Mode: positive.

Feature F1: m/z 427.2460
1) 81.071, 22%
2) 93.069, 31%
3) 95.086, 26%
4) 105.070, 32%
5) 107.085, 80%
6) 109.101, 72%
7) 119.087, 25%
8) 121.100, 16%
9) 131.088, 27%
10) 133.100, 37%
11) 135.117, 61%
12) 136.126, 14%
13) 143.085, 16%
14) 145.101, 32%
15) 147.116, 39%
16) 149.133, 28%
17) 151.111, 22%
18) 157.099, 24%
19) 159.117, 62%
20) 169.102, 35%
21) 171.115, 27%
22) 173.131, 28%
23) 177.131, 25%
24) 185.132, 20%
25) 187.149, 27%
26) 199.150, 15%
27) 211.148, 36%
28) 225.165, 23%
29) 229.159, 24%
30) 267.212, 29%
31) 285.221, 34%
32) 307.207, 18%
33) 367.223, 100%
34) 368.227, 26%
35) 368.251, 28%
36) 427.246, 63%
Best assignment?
Ion C24H36NaO5+, likely [M+Na]+ of C24H36O5; structure open. tR 590 s.
Fragment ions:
  93.069: C7H9+
  95.086: C7H11+
  105.070: C8H9+
  107.085: C8H11+
  109.101: C8H13+
  119.087: C9H11+
  135.117: C10H15+
  143.085: C11H11+
  145.101: C11H13+
  147.116: C11H15+
  149.133: C11H17+
  151.111: C10H15O+
  159.117: C12H15+
  169.102: C13H13+
  173.131: C13H17+
  185.132: C14H17+
  187.149: C14H19+
  211.148: C16H19+
  225.165: C17H21+
  229.159: C16H21O+ (C8H15NaO4 lost)
  267.212: C20H27+ (C4H9NaO5 lost)
  285.221: C20H29O+ (C4H7NaO4 lost)
  307.207: C22H27O+ (C2H9NaO4 lost)
  367.223: C22H32NaO3+ (C2H4O2 lost)
  427.246: C24H36NaO5+ (precursor)

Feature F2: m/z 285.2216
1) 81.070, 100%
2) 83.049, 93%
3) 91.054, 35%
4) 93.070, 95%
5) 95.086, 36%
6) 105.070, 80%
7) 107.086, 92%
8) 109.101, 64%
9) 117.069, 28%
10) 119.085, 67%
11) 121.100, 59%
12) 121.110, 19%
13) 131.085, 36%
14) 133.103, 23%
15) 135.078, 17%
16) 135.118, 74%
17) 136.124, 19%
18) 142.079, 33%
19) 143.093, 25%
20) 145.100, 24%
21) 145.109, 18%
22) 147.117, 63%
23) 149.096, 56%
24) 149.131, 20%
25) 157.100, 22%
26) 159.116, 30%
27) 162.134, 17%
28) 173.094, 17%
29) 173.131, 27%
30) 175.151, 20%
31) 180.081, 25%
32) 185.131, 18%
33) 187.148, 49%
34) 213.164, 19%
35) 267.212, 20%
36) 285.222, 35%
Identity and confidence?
The ion is C20H29O+. tR 590 s.
Fragment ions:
  81.070: C6H9+
  83.049: C5H7O+
  91.054: C7H7+ (C13H22O lost)
  93.070: C7H9+ (C13H20O lost)
  95.086: C7H11+ (C13H18O lost)
  105.070: C8H9+ (C12H20O lost)
  107.086: C8H11+ (C12H18O lost)
  109.101: C8H13+ (C12H16O lost)
  117.069: C9H9+ (C11H20O lost)
  119.085: C9H11+ (C11H18O lost)
  121.100: C9H13+ (C11H16O lost)
  131.085: C10H11+ (C10H18O lost)
  135.118: C10H15+ (C10H14O lost)
  145.100: C11H13+ (C9H16O lost)
  147.117: C11H15+ (C9H14O lost)
  149.096: C10H13O+ (C10H16 lost)
  149.131: C11H17+ (C9H12O lost)
  157.100: C12H13+ (C8H16O lost)
  159.116: C12H15+ (C8H14O lost)
  187.148: C14H19+ (C6H10O lost)
  213.164: C16H21+ (C4H8O lost)
  267.212: C20H27+ (H2O lost)
  285.222: C20H29O+ (precursor)

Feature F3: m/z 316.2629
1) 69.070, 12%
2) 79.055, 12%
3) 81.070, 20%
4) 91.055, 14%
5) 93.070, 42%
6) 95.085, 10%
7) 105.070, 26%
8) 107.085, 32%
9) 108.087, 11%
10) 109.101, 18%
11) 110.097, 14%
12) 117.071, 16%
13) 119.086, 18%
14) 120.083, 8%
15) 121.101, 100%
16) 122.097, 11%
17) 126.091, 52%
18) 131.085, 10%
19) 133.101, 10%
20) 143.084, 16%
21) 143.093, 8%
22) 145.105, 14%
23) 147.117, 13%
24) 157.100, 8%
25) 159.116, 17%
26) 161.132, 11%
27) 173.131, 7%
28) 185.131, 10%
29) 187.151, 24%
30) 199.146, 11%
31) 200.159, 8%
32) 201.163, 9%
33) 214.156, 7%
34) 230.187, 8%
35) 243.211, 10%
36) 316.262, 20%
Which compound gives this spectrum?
Tentative composition C21H34NO+. tR 580 s.
Fragment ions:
  69.070: C5H9+
  79.055: C6H7+
  81.070: C6H9+
  91.055: C7H7+
  93.070: C7H9+
  95.085: C7H11+
  105.070: C8H9+
  107.085: C8H11+
  109.101: C8H13+
  110.097: C7H12N+
  117.071: C9H9+ (C12H25NO lost)
  119.086: C9H11+ (C12H23NO lost)
  121.101: C9H13+ (C12H21NO lost)
  122.097: C8H12N+ (C13H22O lost)
  126.091: C7H12NO+ (C14H22 lost)
  131.085: C10H11+ (C11H23NO lost)
  133.101: C10H13+ (C11H21NO lost)
  147.117: C11H15+ (C10H19NO lost)
  157.100: C12H13+ (C9H21NO lost)
  159.116: C12H15+ (C9H19NO lost)
  161.132: C12H17+ (C9H17NO lost)
  201.163: C15H21+ (C6H13NO lost)
  243.211: C18H27+ (C3H7NO lost)
  316.262: C21H34NO+ (precursor)

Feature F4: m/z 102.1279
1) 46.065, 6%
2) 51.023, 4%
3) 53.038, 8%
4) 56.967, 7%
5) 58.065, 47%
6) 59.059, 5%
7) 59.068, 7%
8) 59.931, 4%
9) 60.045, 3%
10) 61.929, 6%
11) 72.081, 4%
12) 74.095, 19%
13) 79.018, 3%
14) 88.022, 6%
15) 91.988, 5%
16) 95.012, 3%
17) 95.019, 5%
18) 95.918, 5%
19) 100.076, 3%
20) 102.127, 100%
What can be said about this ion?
Ion C6H16N+, likely [M+H]+ of C6H15N; structure open. Class: Organonitrogen compounds. tR 576 s.
Possible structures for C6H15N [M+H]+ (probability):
  Triethylamine, CCN(CC)CC: 36%
  hexylamine, CCCCCCN: 30%
  something else: 34%
Fragment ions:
  46.065: C2H8N+ (C4H8 lost)
  58.065: C3H8N+ (C3H8 lost)
  72.081: C4H10N+ (C2H6 lost)
  74.095: C4H12N+ (C2H4 lost)
  102.127: C6H16N+ (precursor)

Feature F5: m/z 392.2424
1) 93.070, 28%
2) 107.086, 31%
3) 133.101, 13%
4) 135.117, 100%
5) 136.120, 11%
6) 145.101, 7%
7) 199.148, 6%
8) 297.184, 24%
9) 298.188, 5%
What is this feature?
Ion C22H34NO5+, likely [M+NH4]+ of C22H30O5; structure open. tR 555 s.
Fragment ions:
  93.070: C7H9+
  107.086: C8H11+
  133.101: C10H13+
  135.117: C10H15+
  145.101: C11H13+
  199.148: C15H19+ (C7H15NO5 lost)
  297.184: C20H25O2+ (C2H9NO3 lost)

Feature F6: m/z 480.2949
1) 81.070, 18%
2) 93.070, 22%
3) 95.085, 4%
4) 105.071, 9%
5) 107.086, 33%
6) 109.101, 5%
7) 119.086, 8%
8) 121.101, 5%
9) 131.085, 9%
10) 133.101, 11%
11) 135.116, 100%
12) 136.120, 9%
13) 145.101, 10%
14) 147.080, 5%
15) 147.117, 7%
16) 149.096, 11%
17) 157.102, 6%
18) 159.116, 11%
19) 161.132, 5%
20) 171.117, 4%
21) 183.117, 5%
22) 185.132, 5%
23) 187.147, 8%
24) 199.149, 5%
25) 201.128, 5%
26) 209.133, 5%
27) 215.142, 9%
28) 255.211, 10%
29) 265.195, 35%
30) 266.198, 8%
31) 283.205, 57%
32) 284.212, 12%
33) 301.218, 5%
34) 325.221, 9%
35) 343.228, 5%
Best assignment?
Ion C26H42NO7+, likely [M+NH4]+ of C26H38O7; structure open. tR 580 s.
Fragment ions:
  81.070: C6H9+
  93.070: C7H9+
  95.085: C7H11+
  105.071: C8H9+
  107.086: C8H11+
  109.101: C8H13+
  119.086: C9H11+
  121.101: C9H13+
  131.085: C10H11+
  133.101: C10H13+
  135.116: C10H15+
  145.101: C11H13+
  147.080: C10H11O+
  147.117: C11H15+
  149.096: C10H13O+
  157.102: C12H13+
  159.116: C12H15+
  161.132: C12H17+
  171.117: C13H15+
  183.117: C14H15+
  185.132: C14H17+
  187.147: C14H19+
  199.149: C15H19+
  201.128: C14H17O+
  209.133: C16H17+
  215.142: C15H19O+
  255.211: C19H27+
  283.205: C20H27O+ (C6H15NO6 lost)
  284.212: C20H28O+•
  301.218: C20H29O2+ (C6H13NO5 lost)
  325.221: C15H33O7+ (C11H9N lost)
  343.228: C22H31O3+ (C4H11NO4 lost)

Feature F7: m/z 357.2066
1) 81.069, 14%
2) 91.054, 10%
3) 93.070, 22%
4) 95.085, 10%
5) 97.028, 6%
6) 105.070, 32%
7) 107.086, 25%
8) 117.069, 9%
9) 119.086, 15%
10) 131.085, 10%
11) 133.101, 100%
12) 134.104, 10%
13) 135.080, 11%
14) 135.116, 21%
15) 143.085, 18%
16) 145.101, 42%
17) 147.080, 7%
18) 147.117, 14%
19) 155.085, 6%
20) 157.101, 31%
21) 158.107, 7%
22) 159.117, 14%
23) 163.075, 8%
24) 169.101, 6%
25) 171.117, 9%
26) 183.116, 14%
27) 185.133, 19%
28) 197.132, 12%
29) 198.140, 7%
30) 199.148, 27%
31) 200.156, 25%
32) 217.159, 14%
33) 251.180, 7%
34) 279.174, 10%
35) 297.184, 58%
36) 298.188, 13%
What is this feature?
The ion is C22H29O4+. tR 557 s.
Fragment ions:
  81.069: C6H9+
  91.054: C7H7+
  93.070: C7H9+
  95.085: C7H11+
  97.028: C5H5O2+
  105.070: C8H9+
  107.086: C8H11+
  117.069: C9H9+
  119.086: C9H11+
  131.085: C10H11+
  133.101: C10H13+
  135.080: C9H11O+
  135.116: C10H15+
  143.085: C11H11+
  145.101: C11H13+
  147.080: C10H11O+
  147.117: C11H15+
  155.085: C12H11+
  157.101: C12H13+
  159.117: C12H15+ (C10H14O4 lost)
  163.075: C10H11O2+ (C12H18O2 lost)
  169.101: C13H13+ (C9H16O4 lost)
  171.117: C13H15+ (C9H14O4 lost)
  183.116: C14H15+ (C8H14O4 lost)
  185.133: C14H17+ (C8H12O4 lost)
  197.132: C15H17+ (C7H12O4 lost)
  199.148: C15H19+ (C7H10O4 lost)
  200.156: C15H20+•
  217.159: C15H21O+ (C7H8O3 lost)
  251.180: C19H23+ (C3H6O4 lost)
  279.174: C20H23O+ (C2H6O3 lost)
  297.184: C20H25O2+ (C2H4O2 lost)

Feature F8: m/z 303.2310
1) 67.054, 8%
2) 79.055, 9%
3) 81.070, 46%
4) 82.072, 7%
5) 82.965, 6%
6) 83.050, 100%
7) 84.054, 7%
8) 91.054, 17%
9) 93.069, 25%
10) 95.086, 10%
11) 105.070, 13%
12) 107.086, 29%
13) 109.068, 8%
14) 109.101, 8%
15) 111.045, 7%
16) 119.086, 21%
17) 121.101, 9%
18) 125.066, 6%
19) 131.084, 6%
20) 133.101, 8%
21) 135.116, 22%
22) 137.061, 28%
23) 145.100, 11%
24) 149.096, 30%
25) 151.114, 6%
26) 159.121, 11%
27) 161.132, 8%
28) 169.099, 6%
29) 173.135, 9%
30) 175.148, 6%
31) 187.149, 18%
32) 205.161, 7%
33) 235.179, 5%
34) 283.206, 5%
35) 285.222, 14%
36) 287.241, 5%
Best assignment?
The ion is C20H31O2+. tR 592 s.
Fragment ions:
  67.054: C5H7+
  79.055: C6H7+
  81.070: C6H9+
  83.050: C5H7O+
  91.054: C7H7+
  93.069: C7H9+
  95.086: C7H11+
  105.070: C8H9+ (C12H22O2 lost)
  107.086: C8H11+ (C12H20O2 lost)
  109.101: C8H13+ (C12H18O2 lost)
  111.045: C6H7O2+ (C14H24 lost)
  119.086: C9H11+ (C11H20O2 lost)
  121.101: C9H13+ (C11H18O2 lost)
  133.101: C10H13+ (C10H18O2 lost)
  135.116: C10H15+ (C10H16O2 lost)
  137.061: C8H9O2+ (C12H22 lost)
  145.100: C11H13+ (C9H18O2 lost)
  149.096: C10H13O+ (C10H18O lost)
  161.132: C12H17+ (C8H14O2 lost)
  175.148: C13H19+ (C7H12O2 lost)
  187.149: C14H19+ (C6H12O2 lost)
  285.222: C20H29O+ (H2O lost)

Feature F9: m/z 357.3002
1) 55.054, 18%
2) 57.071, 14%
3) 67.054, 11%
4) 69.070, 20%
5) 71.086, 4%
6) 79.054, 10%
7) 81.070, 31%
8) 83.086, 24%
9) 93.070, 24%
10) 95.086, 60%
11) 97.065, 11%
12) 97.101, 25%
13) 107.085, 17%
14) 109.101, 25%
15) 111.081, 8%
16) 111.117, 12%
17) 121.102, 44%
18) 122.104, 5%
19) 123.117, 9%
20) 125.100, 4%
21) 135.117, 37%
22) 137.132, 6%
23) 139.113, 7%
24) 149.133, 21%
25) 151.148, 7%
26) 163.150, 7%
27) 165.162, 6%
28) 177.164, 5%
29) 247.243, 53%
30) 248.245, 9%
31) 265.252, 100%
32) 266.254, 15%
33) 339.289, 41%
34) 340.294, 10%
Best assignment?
C21H40O4, seen as [M+H]+: MG 18:1. The chain is known only by its carbons and double bonds. tR 593 s.
Fragment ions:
  55.054: C4H7+
  57.071: C4H9+
  67.054: C5H7+
  69.070: C5H9+
  71.086: C5H11+
  79.054: C6H7+
  81.070: C6H9+
  83.086: C6H11+
  93.070: C7H9+
  95.086: C7H11+
  97.065: C6H9O+
  97.101: C7H13+
  107.085: C8H11+
  109.101: C8H13+
  111.081: C7H11O+
  111.117: C8H15+
  121.102: C9H13+
  123.117: C9H15+
  135.117: C10H15+
  137.132: C10H17+
  149.133: C11H17+
  151.148: C11H19+
  177.164: C13H21+ (C8H20O4 lost)
  247.243: C18H31+ (C3H10O4 lost)
  265.252: C18H33O+ (C3H8O3 lost)
  339.289: C21H39O3+ (H2O lost)

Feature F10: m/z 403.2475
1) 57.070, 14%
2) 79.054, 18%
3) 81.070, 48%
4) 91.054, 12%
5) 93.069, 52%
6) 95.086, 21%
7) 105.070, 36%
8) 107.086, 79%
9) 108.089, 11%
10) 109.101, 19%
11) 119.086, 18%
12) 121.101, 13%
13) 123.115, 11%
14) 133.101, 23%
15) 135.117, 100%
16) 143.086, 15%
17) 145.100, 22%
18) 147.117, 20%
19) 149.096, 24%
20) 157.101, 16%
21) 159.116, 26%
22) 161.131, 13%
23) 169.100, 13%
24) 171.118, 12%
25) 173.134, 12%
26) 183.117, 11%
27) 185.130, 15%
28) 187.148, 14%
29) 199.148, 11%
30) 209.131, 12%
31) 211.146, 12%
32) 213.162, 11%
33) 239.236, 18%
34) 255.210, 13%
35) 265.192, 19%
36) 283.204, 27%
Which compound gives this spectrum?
Ion C24H35O5+, likely [M+H]+ of C24H34O5; structure open. tR 584 s.
Fragment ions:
  57.070: C4H9+
  79.054: C6H7+
  81.070: C6H9+
  91.054: C7H7+
  93.069: C7H9+
  95.086: C7H11+
  105.070: C8H9+
  107.086: C8H11+
  109.101: C8H13+
  119.086: C9H11+
  121.101: C9H13+
  133.101: C10H13+
  135.117: C10H15+
  143.086: C11H11+
  145.100: C11H13+
  147.117: C11H15+
  149.096: C10H13O+
  157.101: C12H13+
  159.116: C12H15+
  171.118: C13H15+
  183.117: C14H15+
  187.148: C14H19+
  199.148: C15H19+
  209.131: C16H17+ (C8H18O5 lost)
  211.146: C16H19+ (C8H16O5 lost)
  213.162: C16H21+ (C8H14O5 lost)
  239.236: C16H31O+ (C8H4O4 lost)
  255.210: C19H27+ (C5H8O5 lost)
  283.204: C20H27O+ (C4H8O4 lost)

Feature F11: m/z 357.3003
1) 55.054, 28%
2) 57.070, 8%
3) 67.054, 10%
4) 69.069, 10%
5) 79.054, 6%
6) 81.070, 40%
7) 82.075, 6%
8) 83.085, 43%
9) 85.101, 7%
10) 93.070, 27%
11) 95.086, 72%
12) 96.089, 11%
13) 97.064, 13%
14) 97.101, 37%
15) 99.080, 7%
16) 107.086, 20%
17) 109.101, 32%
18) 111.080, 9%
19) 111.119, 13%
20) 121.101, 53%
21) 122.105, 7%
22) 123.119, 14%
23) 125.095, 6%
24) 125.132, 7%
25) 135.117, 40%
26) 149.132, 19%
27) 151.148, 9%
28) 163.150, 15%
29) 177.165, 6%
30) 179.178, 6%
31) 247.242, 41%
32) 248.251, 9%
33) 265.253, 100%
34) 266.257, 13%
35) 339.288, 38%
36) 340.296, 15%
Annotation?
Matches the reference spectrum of MG 18:1: C21H40O4, ion [M+H]+. tR 591 s.
Fragment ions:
  55.054: C4H7+
  57.070: C4H9+
  67.054: C5H7+
  69.069: C5H9+
  79.054: C6H7+
  81.070: C6H9+
  83.085: C6H11+
  85.101: C6H13+
  93.070: C7H9+
  95.086: C7H11+
  97.064: C6H9O+
  97.101: C7H13+
  99.080: C6H11O+
  107.086: C8H11+
  109.101: C8H13+
  111.080: C7H11O+
  121.101: C9H13+
  125.095: C8H13O+
  125.132: C9H17+
  135.117: C10H15+
  149.132: C11H17+
  151.148: C11H19+
  247.242: C18H31+ (C3H10O4 lost)
  265.253: C18H33O+ (C3H8O3 lost)
  339.288: C21H39O3+ (H2O lost)

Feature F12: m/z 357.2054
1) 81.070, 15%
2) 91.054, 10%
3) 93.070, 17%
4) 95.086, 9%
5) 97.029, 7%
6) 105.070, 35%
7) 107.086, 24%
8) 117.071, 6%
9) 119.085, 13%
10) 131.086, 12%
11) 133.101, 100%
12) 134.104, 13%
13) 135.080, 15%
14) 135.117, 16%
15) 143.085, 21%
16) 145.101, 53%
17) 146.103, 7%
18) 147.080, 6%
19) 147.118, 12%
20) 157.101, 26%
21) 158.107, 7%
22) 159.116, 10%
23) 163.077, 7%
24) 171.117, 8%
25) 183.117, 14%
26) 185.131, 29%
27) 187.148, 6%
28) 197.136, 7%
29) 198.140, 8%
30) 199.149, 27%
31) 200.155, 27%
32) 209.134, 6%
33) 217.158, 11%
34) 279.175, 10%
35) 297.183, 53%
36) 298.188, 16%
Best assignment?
The ion is C22H29O4+. tR 556 s.
Fragment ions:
  81.070: C6H9+
  91.054: C7H7+
  93.070: C7H9+
  95.086: C7H11+
  97.029: C5H5O2+
  105.070: C8H9+
  107.086: C8H11+
  117.071: C9H9+
  119.085: C9H11+
  131.086: C10H11+
  133.101: C10H13+
  135.080: C9H11O+
  135.117: C10H15+
  143.085: C11H11+
  145.101: C11H13+
  147.080: C10H11O+
  147.118: C11H15+
  157.101: C12H13+
  159.116: C12H15+ (C10H14O4 lost)
  171.117: C13H15+ (C9H14O4 lost)
  183.117: C14H15+ (C8H14O4 lost)
  185.131: C14H17+ (C8H12O4 lost)
  187.148: C14H19+ (C8H10O4 lost)
  199.149: C15H19+ (C7H10O4 lost)
  200.155: C15H20+•
  209.134: C16H17+ (C6H12O4 lost)
  217.158: C15H21O+ (C7H8O3 lost)
  279.175: C20H23O+ (C2H6O3 lost)
  297.183: C20H25O2+ (C2H4O2 lost)

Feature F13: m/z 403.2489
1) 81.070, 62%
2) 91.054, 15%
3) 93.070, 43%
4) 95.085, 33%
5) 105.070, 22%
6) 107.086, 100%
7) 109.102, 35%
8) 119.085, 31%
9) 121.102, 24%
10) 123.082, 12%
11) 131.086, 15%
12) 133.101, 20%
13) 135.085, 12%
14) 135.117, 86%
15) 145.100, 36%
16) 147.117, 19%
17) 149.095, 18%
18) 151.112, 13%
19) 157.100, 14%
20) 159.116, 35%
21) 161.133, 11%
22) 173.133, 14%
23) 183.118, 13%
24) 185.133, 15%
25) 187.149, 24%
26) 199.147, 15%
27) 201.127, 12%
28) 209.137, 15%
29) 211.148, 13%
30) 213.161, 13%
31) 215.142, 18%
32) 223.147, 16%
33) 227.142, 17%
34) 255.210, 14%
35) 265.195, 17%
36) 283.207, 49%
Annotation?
Ion C24H35O5+, likely [M+H]+ of C24H34O5; structure open. tR 585 s.
Fragment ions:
  81.070: C6H9+
  91.054: C7H7+
  93.070: C7H9+
  95.085: C7H11+
  105.070: C8H9+
  107.086: C8H11+
  109.102: C8H13+
  119.085: C9H11+
  121.102: C9H13+
  131.086: C10H11+
  133.101: C10H13+
  135.117: C10H15+
  145.100: C11H13+
  147.117: C11H15+
  149.095: C10H13O+
  151.112: C10H15O+
  157.100: C12H13+
  159.116: C12H15+
  161.133: C12H17+
  173.133: C13H17+
  183.118: C14H15+
  185.133: C14H17+
  187.149: C14H19+
  199.147: C15H19+
  201.127: C14H17O+
  209.137: C9H21O5+ (C15H14 lost)
  211.148: C16H19+ (C8H16O5 lost)
  215.142: C15H19O+ (C9H16O4 lost)
  223.147: C17H19+ (C7H16O5 lost)
  227.142: C16H19O+ (C8H16O4 lost)
  255.210: C19H27+ (C5H8O5 lost)
  265.195: C20H25+ (C4H10O5 lost)
  283.207: C20H27O+ (C4H8O4 lost)

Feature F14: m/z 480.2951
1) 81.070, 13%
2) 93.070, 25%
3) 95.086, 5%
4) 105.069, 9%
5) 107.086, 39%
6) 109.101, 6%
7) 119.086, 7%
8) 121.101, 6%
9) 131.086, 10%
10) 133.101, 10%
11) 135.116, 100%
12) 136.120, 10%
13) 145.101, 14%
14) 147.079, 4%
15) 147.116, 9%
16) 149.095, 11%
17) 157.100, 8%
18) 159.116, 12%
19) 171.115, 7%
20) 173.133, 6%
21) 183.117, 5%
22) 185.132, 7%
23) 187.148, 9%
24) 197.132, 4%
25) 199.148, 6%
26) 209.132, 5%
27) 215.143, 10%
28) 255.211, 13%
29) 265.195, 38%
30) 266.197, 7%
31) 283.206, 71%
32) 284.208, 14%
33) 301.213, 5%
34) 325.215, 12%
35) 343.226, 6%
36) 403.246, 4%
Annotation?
Ion C26H42NO7+, likely [M+NH4]+ of C26H38O7; structure open. tR 582 s.
Fragment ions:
  81.070: C6H9+
  93.070: C7H9+
  95.086: C7H11+
  105.069: C8H9+
  107.086: C8H11+
  109.101: C8H13+
  119.086: C9H11+
  121.101: C9H13+
  131.086: C10H11+
  133.101: C10H13+
  135.116: C10H15+
  145.101: C11H13+
  147.079: C10H11O+
  147.116: C11H15+
  149.095: C10H13O+
  157.100: C12H13+
  159.116: C12H15+
  173.133: C13H17+
  183.117: C14H15+
  185.132: C14H17+
  187.148: C14H19+
  197.132: C15H17+
  199.148: C15H19+
  209.132: C16H17+
  215.143: C15H19O+
  255.211: C19H27+
  283.206: C20H27O+ (C6H15NO6 lost)
  343.226: C22H31O3+ (C4H11NO4 lost)
  403.246: C24H35O5+ (C2H7NO2 lost)

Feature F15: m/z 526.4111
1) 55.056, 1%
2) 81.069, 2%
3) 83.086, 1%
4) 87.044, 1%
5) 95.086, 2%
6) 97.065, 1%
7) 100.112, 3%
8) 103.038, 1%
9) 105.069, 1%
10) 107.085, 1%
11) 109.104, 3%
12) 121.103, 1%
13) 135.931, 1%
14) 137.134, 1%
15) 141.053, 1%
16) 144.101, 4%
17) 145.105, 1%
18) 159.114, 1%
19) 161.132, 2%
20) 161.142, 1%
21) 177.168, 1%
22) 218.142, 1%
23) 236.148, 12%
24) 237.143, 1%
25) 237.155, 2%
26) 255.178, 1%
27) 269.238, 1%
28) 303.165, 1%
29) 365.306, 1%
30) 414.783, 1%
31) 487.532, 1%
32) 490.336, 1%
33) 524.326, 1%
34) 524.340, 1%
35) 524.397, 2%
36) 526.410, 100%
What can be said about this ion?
Fragments are those of a lyso-DGTS or lyso-DGTA betaine lipid. Mass fits LDGTS 20:2, C30H55NO6, as [M+H]+. The chain is known only by its carbons and double bonds. tR 572 s.
Fragment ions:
  81.069: C6H9+
  83.086: C6H11+
  87.044: C4H7O2+
  95.086: C7H11+
  97.065: C6H9O+
  100.112: C6H14N+
  103.038: C4H7O3+
  105.069: C8H9+
  107.085: C8H11+
  144.101: C7H14NO2+
  161.132: C12H17+
  236.148: C10H22NO5+
  365.306: C23H41O3+ (C7H15NO3 lost)
  526.410: C30H56NO6+ (precursor)

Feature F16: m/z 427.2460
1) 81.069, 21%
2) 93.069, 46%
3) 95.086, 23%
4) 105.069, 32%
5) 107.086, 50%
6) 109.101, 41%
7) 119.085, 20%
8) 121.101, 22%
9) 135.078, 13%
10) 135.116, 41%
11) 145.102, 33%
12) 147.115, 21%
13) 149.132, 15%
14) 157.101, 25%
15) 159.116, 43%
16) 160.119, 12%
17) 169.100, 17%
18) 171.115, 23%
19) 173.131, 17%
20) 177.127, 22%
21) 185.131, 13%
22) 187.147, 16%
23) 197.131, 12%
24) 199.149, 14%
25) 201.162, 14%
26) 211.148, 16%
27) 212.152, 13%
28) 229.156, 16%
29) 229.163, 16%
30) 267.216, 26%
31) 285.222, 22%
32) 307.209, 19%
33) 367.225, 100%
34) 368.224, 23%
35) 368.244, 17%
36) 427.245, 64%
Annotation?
Ion C24H36NaO5+, likely [M+Na]+ of C24H36O5; structure open. tR 591 s.
Fragment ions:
  81.069: C6H9+
  93.069: C7H9+
  95.086: C7H11+
  105.069: C8H9+
  107.086: C8H11+
  109.101: C8H13+
  119.085: C9H11+
  121.101: C9H13+
  135.078: C7H12NaO+
  135.116: C10H15+
  145.102: C11H13+
  149.132: C11H17+
  157.101: C12H13+
  159.116: C12H15+
  169.100: C13H13+
  173.131: C13H17+
  177.127: C12H17O+
  199.149: C15H19+
  211.148: C16H19+
  229.156: C14H22NaO+ (C10H14O4 lost)
  285.222: C20H29O+ (C4H7NaO4 lost)
  367.225: C22H32NaO3+ (C2H4O2 lost)
  427.245: C24H36NaO5+ (precursor)

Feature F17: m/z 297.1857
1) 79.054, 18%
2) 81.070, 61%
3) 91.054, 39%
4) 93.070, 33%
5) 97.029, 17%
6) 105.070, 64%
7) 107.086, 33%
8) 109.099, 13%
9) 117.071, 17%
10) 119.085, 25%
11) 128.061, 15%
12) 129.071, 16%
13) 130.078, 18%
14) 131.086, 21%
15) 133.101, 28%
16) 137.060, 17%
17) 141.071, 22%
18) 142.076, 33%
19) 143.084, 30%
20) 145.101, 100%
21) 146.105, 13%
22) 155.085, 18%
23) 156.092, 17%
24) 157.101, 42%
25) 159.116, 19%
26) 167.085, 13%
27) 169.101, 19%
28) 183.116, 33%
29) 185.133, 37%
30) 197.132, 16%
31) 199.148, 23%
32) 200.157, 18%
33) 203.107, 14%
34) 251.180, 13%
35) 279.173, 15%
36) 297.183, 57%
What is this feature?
The ion is C20H25O2+. tR 557 s.
Fragment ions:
  79.054: C6H7+
  81.070: C6H9+
  91.054: C7H7+
  93.070: C7H9+
  97.029: C5H5O2+
  105.070: C8H9+ (C12H16O2 lost)
  107.086: C8H11+ (C12H14O2 lost)
  117.071: C9H9+ (C11H16O2 lost)
  119.085: C9H11+ (C11H14O2 lost)
  129.071: C10H9+ (C10H16O2 lost)
  130.078: C10H10+•
  131.086: C10H11+ (C10H14O2 lost)
  133.101: C10H13+ (C10H12O2 lost)
  137.060: C8H9O2+ (C12H16 lost)
  141.071: C11H9+ (C9H16O2 lost)
  145.101: C11H13+ (C9H12O2 lost)
  155.085: C12H11+ (C8H14O2 lost)
  157.101: C12H13+ (C8H12O2 lost)
  159.116: C12H15+ (C8H10O2 lost)
  167.085: C13H11+ (C7H14O2 lost)
  169.101: C13H13+ (C7H12O2 lost)
  183.116: C14H15+ (C6H10O2 lost)
  185.133: C14H17+ (C6H8O2 lost)
  197.132: C15H17+ (C5H8O2 lost)
  199.148: C15H19+ (C5H6O2 lost)
  200.157: C15H20+•
  203.107: C13H15O2+ (C7H10 lost)
  251.180: C19H23+ (CH2O2 lost)
  279.173: C20H23O+ (H2O lost)
  297.183: C20H25O2+ (precursor)

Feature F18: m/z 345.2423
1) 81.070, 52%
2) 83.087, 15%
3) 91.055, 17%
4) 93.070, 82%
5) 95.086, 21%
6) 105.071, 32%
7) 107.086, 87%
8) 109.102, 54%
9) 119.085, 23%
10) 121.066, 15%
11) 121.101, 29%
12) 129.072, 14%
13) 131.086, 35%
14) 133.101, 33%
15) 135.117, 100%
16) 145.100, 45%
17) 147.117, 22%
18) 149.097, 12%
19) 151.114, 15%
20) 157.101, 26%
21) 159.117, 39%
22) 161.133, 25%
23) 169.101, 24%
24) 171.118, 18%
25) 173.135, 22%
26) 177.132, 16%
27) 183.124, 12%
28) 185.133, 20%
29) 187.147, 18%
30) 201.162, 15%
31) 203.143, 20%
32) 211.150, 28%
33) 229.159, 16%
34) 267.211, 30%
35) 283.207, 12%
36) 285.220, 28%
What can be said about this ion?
Level 3: related to FA 20:5 ethyl ester, with +O -H2 (+13.9793 Da). So [M+H]+ of C22H32O3. The formula is firmer than the structure. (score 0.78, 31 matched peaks). tR 593 s.
Fragment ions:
  81.070: C6H9+
  91.055: C7H7+
  93.070: C7H9+
  95.086: C7H11+
  105.071: C8H9+
  107.086: C8H11+
  109.102: C8H13+
  119.085: C9H11+
  121.101: C9H13+
  131.086: C10H11+
  133.101: C10H13+
  135.117: C10H15+
  145.100: C11H13+
  147.117: C11H15+ (C11H18O3 lost)
  149.097: C10H13O+ (C12H20O2 lost)
  157.101: C12H13+ (C10H20O3 lost)
  159.117: C12H15+ (C10H18O3 lost)
  161.133: C12H17+ (C10H16O3 lost)
  171.118: C13H15+ (C9H18O3 lost)
  185.133: C14H17+ (C8H16O3 lost)
  187.147: C14H19+ (C8H14O3 lost)
  201.162: C15H21+ (C7H12O3 lost)
  203.143: C14H19O+ (C8H14O2 lost)
  267.211: C20H27+ (C2H6O3 lost)
  285.220: C20H29O+ (C2H4O2 lost)

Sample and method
Source: Dictyotales
MS platform: UHPLC-ESI-MS qTof
Preparation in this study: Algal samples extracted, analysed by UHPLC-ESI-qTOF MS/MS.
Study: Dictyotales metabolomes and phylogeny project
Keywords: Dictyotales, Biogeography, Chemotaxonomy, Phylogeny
